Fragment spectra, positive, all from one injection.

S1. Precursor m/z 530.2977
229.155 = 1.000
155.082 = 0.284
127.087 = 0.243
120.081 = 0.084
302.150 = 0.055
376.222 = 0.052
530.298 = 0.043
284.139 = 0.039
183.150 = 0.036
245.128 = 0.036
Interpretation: C27H40N5O6+; most likely C27H39N5O6 as [M+H]+. No structure assigned. Likely class: Polypeptides. (p = 0.97). tR 179 s.
Annotated peaks: 120.081 = C8H10N+; 127.087 = C6H11N2O+; 155.082 = C7H11N2O2+; 229.155 = C11H21N2O3+; 302.150 = C16H20N3O3+; 376.222 = C20H30N3O4+; 530.298 = C27H40N5O6+ precursor
Candidates for C27H39N5O6 [M+H]+, with the chance of each: 0.49 CCC(C)C(NC(=O)C1CCCN1C(=O)C(Cc1ccccc1)NC(=O)C1CCCN1C(=O)CN)C(=O)O; 0.21 CC(C)CC(NC(=O)C1CCCN1C(=O)C(Cc1ccccc1)NC(=O)C1CCCN1C(=O)CN)C(=O)O; 0.30 none of these

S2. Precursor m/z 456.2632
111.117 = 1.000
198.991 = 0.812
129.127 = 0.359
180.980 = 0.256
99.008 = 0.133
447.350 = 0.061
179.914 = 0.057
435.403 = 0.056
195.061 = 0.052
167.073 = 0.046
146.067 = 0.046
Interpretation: C20H42NO8S+; most likely C20H38O8S as [M+NH4]+. No structure assigned. Likely class: Fatty Acyls. (p = 0.97). tR 251 s.
Annotated peaks: 99.008 = C4H3O3+; 111.117 = C8H15+; 129.127 = C8H17O+; 180.980 = C4H5O6S+; 198.991 = C4H7O7S+

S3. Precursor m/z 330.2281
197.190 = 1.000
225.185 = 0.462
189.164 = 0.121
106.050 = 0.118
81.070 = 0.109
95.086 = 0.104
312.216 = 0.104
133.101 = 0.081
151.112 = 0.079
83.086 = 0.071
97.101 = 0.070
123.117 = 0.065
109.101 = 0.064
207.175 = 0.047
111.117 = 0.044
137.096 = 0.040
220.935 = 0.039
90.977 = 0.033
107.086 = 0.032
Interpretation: C17H32NO5+; most likely C17H31NO5 as [M+H]+. No structure assigned. Likely class: Carboxylic acids and derivatives. (p = 0.99). tR 268 s.
Annotated peaks: 81.070 = C6H9+; 83.086 = C6H11+; 95.086 = C7H11+; 97.101 = C7H13+; 106.050 = C3H8NO3+; 109.101 = C8H13+; 111.117 = C8H15+; 123.117 = C9H15+; 133.101 = C10H13+; 151.112 = C10H15O+; 189.164 = C14H21+; 197.190 = C13H25O+; 207.175 = C14H23O+; 225.185 = C14H25O2+; 312.216 = C17H30NO4+ (H2O lost)
Candidates for C17H31NO5 [M+H]+, with the chance of each: 0.14 CCCCCCCCCC(=O)CCCC(=O)NC(CO)C(=O)O (in silico); 0.86 none of these

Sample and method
Source: Bacillus subtilis
MS platform: Q Exactive
Treatment: post-ST (after coculture with Setophoma terrestris)
Strain: ALBA01
Dataset: Bacillus-Fungus interaction IV
